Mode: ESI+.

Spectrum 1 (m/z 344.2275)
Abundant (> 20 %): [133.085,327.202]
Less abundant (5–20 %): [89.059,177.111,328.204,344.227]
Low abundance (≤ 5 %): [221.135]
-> [M+NH4]+ of C14H30O8: heptaethylene glycol, OCCOCCOCCOCCOCCOCCOCCO. Likely class: Organooxygen compounds. Estimated probability 0.96. Eluted at 2.4 min.
Assigned peaks: 89.059 C4H9O2+ (piece *CCOCCO) | 133.085 C6H13O3+ (piece *CCOCCOCCO) | 177.111 C8H17O4+ (piece *CCOCCOCCOCCO) | 327.202 C14H31O8+ | 344.227 C14H34NO8+ precursor
Ranked candidates for C14H30O8 [M+NH4]+: heptaethylene glycol, OCCOCCOCCOCCOCCOCCOCCO, p=0.96 | something else, p=0.04

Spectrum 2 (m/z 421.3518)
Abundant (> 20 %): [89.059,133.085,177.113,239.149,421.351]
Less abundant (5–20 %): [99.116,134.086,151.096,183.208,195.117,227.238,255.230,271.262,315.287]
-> Likely formula C23H48O6 ([M+H]+, ion C23H49O6+). Likely class: Organooxygen compounds. Estimated probability 0.93. Eluted at 7.2 min.
Assigned peaks: 99.116 C7H15+ | 151.096 C6H15O4+ | 227.238 C15H31O+ | 239.149 C10H23O6+ | 271.262 C17H35O2+ | 315.287 C19H39O3+ | 421.351 C23H49O6+ precursor
Ranked candidates for C23H48O6 [M+H]+: 2-[2-[2-[2-(2-tridecoxyethoxy)ethoxy]ethoxy]ethoxy]ethanol, CCCCCCCCCCCCCOCCOCCOCCOCCOCCO, p=0.30 | something else, p=0.70

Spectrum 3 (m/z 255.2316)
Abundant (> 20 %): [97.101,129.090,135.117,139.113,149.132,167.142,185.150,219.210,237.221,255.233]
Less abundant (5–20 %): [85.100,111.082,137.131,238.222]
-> Ion formula C16H31O2+; adduct and structure open. Estimated probability 1.00. Eluted at 7.4 min.
Assigned peaks: 85.100 C6H13+ | 97.101 C7H13+ | 111.082 C7H11O+ | 129.090 C7H13O2+ | 135.117 C10H15+ | 139.113 C9H15O+ | 167.142 C11H19O+ | 219.210 C16H27+ | 237.221 C16H29O+ | 255.233 C16H31O2+ precursor

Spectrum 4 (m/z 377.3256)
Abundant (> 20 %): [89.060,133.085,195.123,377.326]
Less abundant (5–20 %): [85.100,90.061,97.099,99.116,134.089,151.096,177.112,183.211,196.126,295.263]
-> Likely formula C21H44O5 ([M+H]+, ion C21H45O5+). Likely class: Organooxygen compounds. Estimated probability 0.91. Eluted at 7.3 min.
Assigned peaks: 99.116 C7H15+ | 151.096 C6H15O4+ | 183.211 C13H27+ | 195.123 C8H19O5+ | 295.263 C19H35O2+ | 377.326 C21H45O5+ precursor
Ranked candidates for C21H44O5 [M+H]+: 2-[2-[2-(2-tridecoxyethoxy)ethoxy]ethoxy]ethanol, CCCCCCCCCCCCCOCCOCCOCCOCCO, p=0.43 | 2-[2-[2-[2-(11-methyldodecoxy)ethoxy]ethoxy]ethoxy]ethanol, CC(C)CCCCCCCCCCOCCOCCOCCOCCO, p=0.05 | something else, p=0.52

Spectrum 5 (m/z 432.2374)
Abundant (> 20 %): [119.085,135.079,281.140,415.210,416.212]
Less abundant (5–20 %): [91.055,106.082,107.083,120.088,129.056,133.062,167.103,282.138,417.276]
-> Ion formula C24H34NO6+; adduct and structure open. Estimated probability 0.94. Eluted at 5.4 min.
Assigned peaks: 91.055 C7H7+ | 119.085 C9H11+ | 415.210 C24H31O6+

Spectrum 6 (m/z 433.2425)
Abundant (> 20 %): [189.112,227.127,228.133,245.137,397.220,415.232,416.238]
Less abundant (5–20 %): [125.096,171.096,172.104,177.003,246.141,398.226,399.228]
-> Ion formula probably C21H37O9+. Eluted at 4.5 min.
Assigned peaks: 125.096 C8H13O+ | 177.003 C5H5O7+ | 189.112 C9H17O4+ | 227.127 C12H19O4+ | 245.137 C12H21O5+ | 397.220 C21H33O7+ | 415.232 C21H35O8+

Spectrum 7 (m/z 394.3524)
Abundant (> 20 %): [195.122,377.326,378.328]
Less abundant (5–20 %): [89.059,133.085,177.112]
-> Likely formula C21H44O5 ([M+NH4]+, ion C21H48NO5+). Likely class: Organooxygen compounds. Estimated probability 0.91. Eluted at 7.3 min.
Assigned peaks: 195.122 C8H19O5+ | 377.326 C21H45O5+
Ranked candidates for C21H44O5 [M+NH4]+: 2-[2-[2-(2-tridecoxyethoxy)ethoxy]ethoxy]ethanol, CCCCCCCCCCCCCOCCOCCOCCOCCO, p=0.26 | 2-[2-[2-[2-(11-methyldodecoxy)ethoxy]ethoxy]ethoxy]ethanol, CC(C)CCCCCCCCCCOCCOCCOCCOCCO, p=0.03 | something else, p=0.71

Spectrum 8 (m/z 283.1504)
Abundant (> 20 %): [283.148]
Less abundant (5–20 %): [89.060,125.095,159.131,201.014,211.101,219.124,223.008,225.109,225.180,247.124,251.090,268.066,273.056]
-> Not annotated. Eluted at 2.6 min.

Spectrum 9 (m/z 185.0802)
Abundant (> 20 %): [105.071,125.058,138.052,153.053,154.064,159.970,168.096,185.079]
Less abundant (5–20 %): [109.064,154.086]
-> Likely formula C9H12O4 ([M+H]+, ion C9H13O4+). Estimated probability 0.96. Eluted at 2.2 min.
Assigned peaks: 109.064 C7H9O+ | 125.058 C7H9O2+ | 153.053 C8H9O3+ | 185.079 C9H13O4+ precursor
Ranked candidates for C9H12O4 [M+H]+: 3,4,5-Trimethoxyphenol, COc1cc(O)cc(OC)c1OC, p=0.37 | 2,4,5-trimethoxyphenol, COc1cc(OC)c(OC)cc1O, p=0.04 | something else, p=0.59

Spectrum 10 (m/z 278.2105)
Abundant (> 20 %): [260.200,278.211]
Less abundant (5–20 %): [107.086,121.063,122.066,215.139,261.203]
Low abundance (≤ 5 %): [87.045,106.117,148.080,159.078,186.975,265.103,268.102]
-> Likely formula C17H27NO2 ([M+H]+, ion C17H28NO2+). Estimated probability 0.98. Eluted at 3.3 min.
Assigned peaks: 87.045 C4H7O2+ | 107.086 C8H11+ | 121.063 C8H9O+ | 260.200 C17H26NO+ | 278.211 C17H28NO2+ precursor
Ranked candidates for C17H27NO2 [M+H]+: COc1cccc(C2(O)CCCCC2CCN(C)C)c1, p=0.38 | Venlafaxine, COc1ccc(C(CN(C)C)C2(O)CCCCC2)cc1, p=0.05 | something else, p=0.57

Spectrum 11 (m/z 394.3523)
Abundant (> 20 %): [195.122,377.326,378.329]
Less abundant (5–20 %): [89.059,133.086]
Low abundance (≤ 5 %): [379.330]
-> Likely formula C21H44O5 ([M+NH4]+, ion C21H48NO5+). Likely class: Organooxygen compounds. Estimated probability 0.90. Eluted at 7.3 min.
Assigned peaks: 195.122 C8H19O5+ | 377.326 C21H45O5+
Ranked candidates for C21H44O5 [M+NH4]+: 2-[2-[2-(2-tridecoxyethoxy)ethoxy]ethoxy]ethanol, CCCCCCCCCCCCCOCCOCCOCCOCCO, p=0.25 | 2-[2-[2-[2-(11-methyldodecoxy)ethoxy]ethoxy]ethoxy]ethanol, CC(C)CCCCCCCCCCOCCOCCOCCOCCO, p=0.03 | something else, p=0.72

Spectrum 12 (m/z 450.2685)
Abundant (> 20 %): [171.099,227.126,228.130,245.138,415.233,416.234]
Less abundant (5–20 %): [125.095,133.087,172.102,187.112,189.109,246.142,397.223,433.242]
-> Ion formula probably C21H40NO9+. Eluted at 4.5 min.
Assigned peaks: 125.095 C8H13O+ | 133.087 C6H13O3+ | 187.112 C13H15O+ | 227.126 C12H19O4+ | 245.138 C12H21O5+ | 397.223 C21H33O7+ | 415.233 C21H35O8+ | 433.242 C21H37O9+

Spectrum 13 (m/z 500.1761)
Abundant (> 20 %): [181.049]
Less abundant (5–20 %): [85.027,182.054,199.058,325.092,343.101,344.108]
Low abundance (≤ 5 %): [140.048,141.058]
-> Likely formula C22H26O12 ([M+NH4]+, ion C22H30NO12+). Likely class: Tannins. Estimated probability 0.93. Eluted at 2.9 min.
Assigned peaks: 85.027 C4H5O2+ | 181.049 C9H9O4+ | 325.092 C15H17O8+ | 343.101 C15H19O9+
Ranked candidates for C22H26O12 [M+NH4]+: 4-Hydroxy-2-methoxyphenol 1-O-(6-O-syringoyl)glucoside, COc1cc(O)ccc1OC1OC(COC(=O)c2cc(OC)c(O)c(OC)c2)C(O)C(O)C1O, p=0.23 | COc1cc(OC2OC(COC(=O)c3cc(OC)c(O)c(OC)c3)C(O)C(O)C2O)ccc1O, p=0.12 | something else, p=0.65

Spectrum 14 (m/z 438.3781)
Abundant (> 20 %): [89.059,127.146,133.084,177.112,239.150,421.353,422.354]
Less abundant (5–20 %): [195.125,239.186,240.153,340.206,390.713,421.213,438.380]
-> Likely formula C23H48O6 ([M+NH4]+, ion C23H52NO6+). Likely class: Organooxygen compounds. Estimated probability 0.91. Eluted at 7.0 min.
Assigned peaks: 239.150 C10H23O6+ | 421.353 C23H49O6+ | 438.380 C23H52NO6+ precursor
Ranked candidates for C23H48O6 [M+NH4]+: 2-[2-[2-[2-(2-tridecoxyethoxy)ethoxy]ethoxy]ethoxy]ethanol, CCCCCCCCCCCCCOCCOCCOCCOCCOCCO, p=0.37 | CCCCCCCCCCC(C)COCCOCCOCCOCCOCCO (in silico), p=0.03 | something else, p=0.60

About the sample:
Source: Homo sapiens
Acquired on: maXis
Method: C18 positive ESI, maXis Q-TOF
Clinical group: healthy
Material: skin swab, Arm
Time: week 8
Treatment: personal products resumed
Title: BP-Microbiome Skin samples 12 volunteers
